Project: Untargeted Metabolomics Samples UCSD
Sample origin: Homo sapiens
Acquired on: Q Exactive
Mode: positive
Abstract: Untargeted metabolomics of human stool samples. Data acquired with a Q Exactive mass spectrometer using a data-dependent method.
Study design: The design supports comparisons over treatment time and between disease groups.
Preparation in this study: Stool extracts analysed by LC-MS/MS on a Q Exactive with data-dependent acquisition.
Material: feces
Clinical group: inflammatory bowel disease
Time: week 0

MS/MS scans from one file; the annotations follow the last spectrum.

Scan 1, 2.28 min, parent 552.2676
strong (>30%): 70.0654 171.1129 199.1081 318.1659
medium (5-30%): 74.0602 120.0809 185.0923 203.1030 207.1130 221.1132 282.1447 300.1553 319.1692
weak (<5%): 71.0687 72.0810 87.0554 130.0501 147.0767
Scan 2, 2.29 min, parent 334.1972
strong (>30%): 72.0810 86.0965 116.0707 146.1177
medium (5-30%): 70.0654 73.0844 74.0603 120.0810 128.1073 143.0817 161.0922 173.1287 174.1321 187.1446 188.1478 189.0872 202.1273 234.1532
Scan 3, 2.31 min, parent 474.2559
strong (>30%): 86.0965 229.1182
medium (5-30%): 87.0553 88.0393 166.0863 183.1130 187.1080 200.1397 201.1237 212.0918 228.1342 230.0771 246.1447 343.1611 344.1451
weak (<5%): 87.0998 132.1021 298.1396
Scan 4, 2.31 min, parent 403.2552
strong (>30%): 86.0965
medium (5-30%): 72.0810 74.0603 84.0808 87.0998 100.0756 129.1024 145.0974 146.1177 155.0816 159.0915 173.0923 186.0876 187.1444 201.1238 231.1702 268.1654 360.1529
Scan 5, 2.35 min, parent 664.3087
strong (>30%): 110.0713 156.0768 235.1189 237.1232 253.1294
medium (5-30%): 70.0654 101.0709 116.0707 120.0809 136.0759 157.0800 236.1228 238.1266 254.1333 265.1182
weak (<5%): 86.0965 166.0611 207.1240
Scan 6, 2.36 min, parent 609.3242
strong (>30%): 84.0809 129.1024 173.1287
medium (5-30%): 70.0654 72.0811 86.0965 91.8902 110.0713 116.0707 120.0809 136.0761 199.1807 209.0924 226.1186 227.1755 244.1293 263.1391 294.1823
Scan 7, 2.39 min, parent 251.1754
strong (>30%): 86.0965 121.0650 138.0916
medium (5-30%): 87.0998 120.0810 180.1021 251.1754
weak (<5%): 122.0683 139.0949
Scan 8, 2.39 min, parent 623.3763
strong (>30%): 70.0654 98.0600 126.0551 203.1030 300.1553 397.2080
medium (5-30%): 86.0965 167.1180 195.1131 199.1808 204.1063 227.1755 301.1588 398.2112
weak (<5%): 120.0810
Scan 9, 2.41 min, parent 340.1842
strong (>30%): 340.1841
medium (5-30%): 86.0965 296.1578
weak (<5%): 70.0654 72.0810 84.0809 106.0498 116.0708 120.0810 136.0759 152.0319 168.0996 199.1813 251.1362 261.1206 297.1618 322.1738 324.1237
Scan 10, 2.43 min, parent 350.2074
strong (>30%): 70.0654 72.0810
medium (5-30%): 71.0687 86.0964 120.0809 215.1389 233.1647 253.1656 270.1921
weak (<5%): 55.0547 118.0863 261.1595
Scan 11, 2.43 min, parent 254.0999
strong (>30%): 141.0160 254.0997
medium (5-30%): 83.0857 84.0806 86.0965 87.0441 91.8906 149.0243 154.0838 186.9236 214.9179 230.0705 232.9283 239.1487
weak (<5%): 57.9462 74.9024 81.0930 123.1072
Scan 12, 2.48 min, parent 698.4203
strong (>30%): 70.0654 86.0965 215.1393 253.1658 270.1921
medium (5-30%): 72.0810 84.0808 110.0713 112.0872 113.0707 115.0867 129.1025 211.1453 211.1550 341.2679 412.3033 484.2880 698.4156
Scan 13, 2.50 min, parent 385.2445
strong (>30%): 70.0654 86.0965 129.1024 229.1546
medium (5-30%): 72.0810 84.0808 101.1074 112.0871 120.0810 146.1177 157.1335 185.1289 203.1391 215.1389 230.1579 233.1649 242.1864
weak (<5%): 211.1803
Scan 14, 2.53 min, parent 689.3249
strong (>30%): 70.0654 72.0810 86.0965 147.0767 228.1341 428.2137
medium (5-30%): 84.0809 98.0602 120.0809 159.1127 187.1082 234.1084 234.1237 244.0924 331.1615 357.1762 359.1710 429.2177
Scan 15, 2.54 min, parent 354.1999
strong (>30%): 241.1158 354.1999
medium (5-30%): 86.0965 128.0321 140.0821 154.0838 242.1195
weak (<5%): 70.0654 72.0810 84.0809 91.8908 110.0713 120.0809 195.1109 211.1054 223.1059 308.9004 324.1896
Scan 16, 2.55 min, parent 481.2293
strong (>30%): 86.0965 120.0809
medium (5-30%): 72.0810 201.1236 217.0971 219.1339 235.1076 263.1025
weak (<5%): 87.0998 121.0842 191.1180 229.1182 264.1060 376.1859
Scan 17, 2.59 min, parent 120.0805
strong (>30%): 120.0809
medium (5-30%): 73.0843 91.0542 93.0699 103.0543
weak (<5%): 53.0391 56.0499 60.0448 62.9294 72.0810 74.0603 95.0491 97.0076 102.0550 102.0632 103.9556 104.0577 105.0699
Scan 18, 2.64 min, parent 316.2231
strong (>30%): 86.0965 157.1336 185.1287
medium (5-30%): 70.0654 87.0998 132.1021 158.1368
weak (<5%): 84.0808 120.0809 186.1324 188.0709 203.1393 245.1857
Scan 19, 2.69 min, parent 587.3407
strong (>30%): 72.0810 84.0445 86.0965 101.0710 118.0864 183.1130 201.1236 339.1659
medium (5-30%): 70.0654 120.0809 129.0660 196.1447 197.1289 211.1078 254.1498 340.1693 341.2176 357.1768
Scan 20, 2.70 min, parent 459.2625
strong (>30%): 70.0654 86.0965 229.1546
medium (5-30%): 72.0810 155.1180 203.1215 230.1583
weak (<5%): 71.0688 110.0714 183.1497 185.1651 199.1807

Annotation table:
1 (552.2676): Ion C25H38N5O9+, likely [M+H]+ of C25H37N5O9; structure open. Class: Polypeptides.
Peak assignments: 70.0654: C4H8N+ | 74.0602: C3H8NO+ | 120.0809: C8H10N+ | 130.0501: C5H8NO3+ | 171.1129: C8H15N2O2+ | 185.0923: C8H13N2O3+ | 199.1081: C9H15N2O3+ | 203.1030: C8H15N2O4+ | 207.1130: C11H15N2O2+ | 221.1132: C8H17N2O5+ | 282.1447: C13H20N3O4+ | 300.1553: C13H22N3O5+ | 318.1659: C13H24N3O6+
Structure candidates for C25H37N5O9 [M+H]+, most likely first: CC(O)C(NC(=O)C(NC(=O)C1CCCN1C(=O)C(Cc1ccccc1)NC(=O)C(N)CO)C(C)O)C(=O)O (in silico): 20% | something else: 80%
2 (334.1972): Ion C14H28N3O6+, likely [M+H]+ of C14H27N3O6; structure open.
Peak assignments: 70.0654: C4H8N+ | 72.0810: C4H10N+ | 74.0603: C3H8NO+ | 86.0965: C5H12N+ | 116.0707: C5H10NO2+ | 120.0810: C8H10N+ | 128.1073: C7H14NO+ | 143.0817: C6H11N2O2+ | 146.1177: C7H16NO2+ | 161.0922: C6H13N2O3+ | 173.1287: C8H17N2O2+ | 187.1446: C9H19N2O2+ | 189.0872: C7H13N2O4+
3 (474.2559): Ion C20H36N5O8+, likely [M+H]+ of C20H35N5O8; structure open.
Peak assignments: 86.0965: C5H12N+ | 87.0553: C3H7N2O+ | 88.0393: C3H6NO2+ | 132.1021: C6H14NO2+ | 166.0863: C9H12NO2+ | 183.1130: C9H15N2O2+ | 187.1080: C8H15N2O3+ | 200.1397: C9H18N3O2+ | 201.1237: C9H17N2O3+ | 212.0918: C10H14NO4+ | 228.1342: C10H18N3O3+ | 229.1182: C10H17N2O4+ | 230.0771: C8H12N3O5+ | 246.1447: C10H20N3O4+ | 298.1396: C13H20N3O5+ | 343.1611: C14H23N4O6+ | 344.1451: C14H22N3O7+
4 (403.2552): Ion C18H35N4O6+, likely [M+H]+ of C18H34N4O6; structure open.
Peak assignments: 72.0810: C4H10N+ | 74.0603: C3H8NO+ | 84.0808: C5H10N+ | 86.0965: C5H12N+ | 100.0756: C5H10NO+ | 129.1024: C6H13N2O+ | 145.0974: C6H13N2O2+ | 146.1177: C7H16NO2+ | 155.0816: C7H11N2O2+ | 159.0915: C10H11N2+ | 173.0923: C7H13N2O3+ | 186.0876: C7H12N3O3+ | 187.1444: C9H19N2O2+ | 201.1238: C9H17N2O3+ | 231.1702: C11H23N2O3+ | 268.1654: C13H22N3O3+
5 (664.3087): Ion C33H42N7O8+, likely [M+H]+ of C33H41N7O8; structure open.
Peak assignments: 70.0654: C4H8N+ | 86.0965: C5H12N+ | 101.0709: C4H9N2O+ | 110.0713: C5H8N3+ | 116.0707: C5H10NO2+ | 120.0809: C8H10N+ | 136.0759: C8H10NO+ | 156.0768: C6H10N3O2+ | 166.0611: C7H8N3O2+ | 235.1189: C11H15N4O2+ | 237.1232: C12H17N2O3+ | 253.1294: C11H17N4O3+ | 265.1182: C13H17N2O4+
Structure candidates for C33H41N7O8 [M+H]+, most likely first: CC(O)C(N)C(=O)NC(Cc1ccc(O)cc1)C(=O)NC(Cc1ccccc1)C(=O)N1CCCC1C(=O)NC(Cc1cnc[nH]1)C(=O)O (in silico): 21% | something else: 79%
6 (609.3242): Ion C28H45N6O9+, likely [M+H]+ of C28H44N6O9; structure open.
Peak assignments: 70.0654: C4H8N+ | 72.0811: C4H10N+ | 84.0809: C5H10N+ | 86.0965: C5H12N+ | 110.0713: C5H8N3+ | 116.0707: C5H10NO2+ | 120.0809: C8H10N+ | 129.1024: C6H13N2O+ | 136.0761: C8H10NO+ | 173.1287: C8H17N2O2+ | 199.1807: C11H23N2O+ | 209.0924: C10H13N2O3+ | 226.1186: C10H16N3O3+ | 227.1755: C12H23N2O2+ | 244.1293: C10H18N3O4+ | 263.1391: C14H19N2O3+ | 294.1823: C15H24N3O3+
7 (251.1754): Ion C14H23N2O2+, likely [M+H]+ of C14H22N2O2; structure open.
Peak assignments: 86.0965: C5H12N+ | 120.0810: C8H10N+ | 121.0650: C8H9O+ | 138.0916: C8H12NO+ | 180.1021: C10H14NO2+ | 251.1754: C14H23N2O2+ (precursor)
8 (623.3763): Ion C30H51N6O8+, likely [M+H]+ of C30H50N6O8; structure open. Class: Polypeptides.
Peak assignments: 70.0654: C4H8N+ | 86.0965: C5H12N+ | 98.0600: C5H8NO+ | 126.0551: C6H8NO2+ | 167.1180: C9H15N2O+ | 195.1131: C10H15N2O2+ | 199.1808: C11H23N2O+ | 203.1030: C8H15N2O4+ | 227.1755: C12H23N2O2+ | 300.1553: C13H22N3O5+ | 397.2080: C18H29N4O6+
9 (340.1842): Ion C14H27N3NaO5+, likely [M+Na]+ of C14H27N3O5; structure open. Class: Polypeptides. This ion alone may not settle the call.
Peak assignments: 70.0654: C4H8N+ | 72.0810: C4H10N+ | 84.0809: C5H10N+ | 86.0965: C5H12N+ | 106.0498: C3H8NO3+ | 116.0708: C5H10NO2+ | 120.0810: C8H10N+ | 136.0759: C8H10NO+ | 152.0319: C5H7NNaO3+ | 168.0996: C7H15NNaO2+ | 199.1813: C11H23N2O+ | 251.1362: C11H20N2NaO3+ | 296.1578: C12H23N3NaO4+ | 322.1738: C14H25N3NaO4+ | 340.1841: C14H27N3NaO5+ (precursor)
10 (350.2074): Ion C18H28N3O4+, likely [M+H]+ of C18H27N3O4; structure open.
Peak assignments: 70.0654: C4H8N+ | 72.0810: C4H10N+ | 86.0964: C5H12N+ | 120.0809: C8H10N+ | 215.1389: C10H19N2O3+ | 233.1647: C14H21N2O+
11 (254.0999): Composition C10H17NNaO5+; not identified further. This ion alone may not settle the call.
Peak assignments: 83.0857: C6H11+ | 84.0806: C5H10N+ | 86.0965: C5H12N+ | 87.0441: C4H7O2+ | 141.0160: C4H6NaO4+ | 149.0243: C8H5O3+ | 154.0838: C6H13NNaO2+ | 254.0997: C10H17NNaO5+ (precursor)
12 (698.4203): Ion C31H56N9O9+, likely [M+H]+ of C31H55N9O9; structure open. Class: Polypeptides.
Peak assignments: 70.0654: C4H8N+ | 72.0810: C4H10N+ | 84.0808: C5H10N+ | 86.0965: C5H12N+ | 110.0713: C5H8N3+ | 112.0872: C5H10N3+ | 113.0707: C5H9N2O+ | 115.0867: C5H11N2O+ | 129.1025: C6H13N2O+ | 211.1550: C10H19N4O+ | 215.1393: C10H19N2O3+ | 253.1658: C12H21N4O2+ | 270.1921: C12H24N5O2+ | 341.2679: C20H37O4+ | 412.3033: C19H38N7O3+ | 484.2880: C21H38N7O6+ | 698.4156: C31H56N9O9+ (precursor)
13 (385.2445): Ion C18H33N4O5+, likely [M+H]+ of C18H32N4O5; structure open.
Peak assignments: 70.0654: C4H8N+ | 72.0810: C4H10N+ | 84.0808: C5H10N+ | 86.0965: C5H12N+ | 101.1074: C5H13N2+ | 112.0871: C5H10N3+ | 120.0810: C8H10N+ | 129.1024: C6H13N2O+ | 146.1177: C7H16NO2+ | 157.1335: C8H17N2O+ | 185.1289: C9H17N2O2+ | 203.1391: C9H19N2O3+ | 211.1803: C12H23N2O+ | 215.1389: C10H19N2O3+ | 229.1546: C11H21N2O3+ | 233.1649: C14H21N2O+ | 242.1864: C12H24N3O2+
Structure candidates for C18H32N4O5 [M+H]+, most likely first: CCC(C)C(NC(=O)C(NC(=O)CN)C(C)C)C(=O)N1CCCC1C(=O)O (in silico): 7% | CC(C)CC(NC(=O)C(NC(=O)CN)C(C)C)C(=O)N1CCCC1C(=O)O (in silico): 4% | something else: 89%
14 (689.3249): Ion C31H45N8O10+, likely [M+H]+ of C31H44N8O10; structure open.
Peak assignments: 70.0654: C4H8N+ | 72.0810: C4H10N+ | 84.0809: C5H10N+ | 86.0965: C5H12N+ | 98.0602: C5H8NO+ | 120.0809: C8H10N+ | 147.0767: C5H11N2O3+ | 159.1127: C7H15N2O2+ | 187.1082: C8H15N2O3+ | 228.1341: C10H18N3O3+ | 234.1084: C8H16N3O5+ | 234.1237: C12H16N3O2+ | 244.0924: C9H14N3O5+ | 331.1615: C13H23N4O6+ | 428.2137: C18H30N5O7+
15 (354.1999): Ion C15H29N3NaO5+, likely [M+Na]+ of C15H29N3O5; structure open.
Peak assignments: 70.0654: C4H8N+ | 72.0810: C4H10N+ | 86.0965: C5H12N+ | 120.0809: C8H10N+ | 128.0321: C3H7NNaO3+ | 140.0821: C6H10N3O+ | 154.0838: C6H13NNaO2+ | 195.1109: C8H16N2NaO2+ | 211.1054: C8H16N2NaO3+ | 223.1059: C9H16N2NaO3+ | 241.1158: C9H18N2NaO4+ | 324.1896: C14H27N3NaO4+ | 354.1999: C15H29N3NaO5+ (precursor)
16 (481.2293): Ion C22H33N4O8+, likely [M+H]+ of C22H32N4O8; structure open.
Peak assignments: 72.0810: C4H10N+ | 86.0965: C5H12N+ | 120.0809: C8H10N+ | 201.1236: C9H17N2O3+ | 217.0971: C12H13N2O2+ | 219.1339: C9H19N2O4+ | 235.1076: C12H15N2O3+ | 263.1025: C13H15N2O4+
Structure candidates for C22H32N4O8 [M+H]+, most likely first: CC(C)CC(NC(=O)C(CC(=O)O)NC(=O)C(N)Cc1ccccc1)C(=O)NC(CO)C(=O)O (in silico): 10% | something else: 90%
17 (120.0805): Composition C8H10N+; not identified further.
Peak assignments: 53.0391: C4H5+ | 56.0499: C3H6N+ | 91.0542: C7H7+ | 93.0699: C7H9+ | 103.0543: C8H7+ | 120.0809: C8H10N+ (precursor)
18 (316.2231): Ion C15H30N3O4+, likely [M+H]+ of C15H29N3O4; structure open.
Peak assignments: 70.0654: C4H8N+ | 84.0808: C5H10N+ | 86.0965: C5H12N+ | 132.1021: C6H14NO2+ | 157.1336: C8H17N2O+ | 185.1287: C9H17N2O2+ | 203.1393: C9H19N2O3+
Structure candidates for C15H29N3O4 [M+H]+, most likely first: Ala-Ile-Ile, CCC(C)C(NC(=O)C(NC(=O)C(C)N)C(C)CC)C(=O)O: 8% | Ala-Ile-Leu, CCC(C)C(NC(=O)C(C)N)C(=O)NC(CC(C)C)C(=O)O: 6% | Ala-Leu-Ile, CCC(C)C(NC(=O)C(CC(C)C)NC(=O)C(C)N)C(=O)O: 5% | Ala-Leu-Leu, CC(C)CC(NC(=O)C(CC(C)C)NC(=O)C(C)N)C(=O)O: 3% | something else: 78%
19 (587.3407): Ion C26H47N6O9+, likely [M+H]+ of C26H46N6O9; structure open. Class: Carboxylic acids and derivatives.
Peak assignments: 70.0654: C4H8N+ | 72.0810: C4H10N+ | 84.0445: C4H6NO+ | 86.0965: C5H12N+ | 101.0710: C4H9N2O+ | 118.0864: C5H12NO2+ | 120.0809: C8H10N+ | 129.0660: C5H9N2O2+ | 183.1130: C9H15N2O2+ | 196.1447: C10H18N3O+ | 197.1289: C10H17N2O2+ | 201.1236: C9H17N2O3+ | 211.1078: C10H15N2O3+ | 254.1498: C12H20N3O3+ | 357.1768: C15H25N4O6+
20 (459.2625): Composition C21H39N4O5S+; not identified further.
Peak assignments: 70.0654: C4H8N+ | 72.0810: C4H10N+ | 86.0965: C5H12N+ | 155.1180: C8H15N2O+ | 183.1497: C10H19N2O+ | 185.1651: C10H21N2O+ | 203.1215: C9H19N2OS+ | 229.1546: C11H21N2O3+
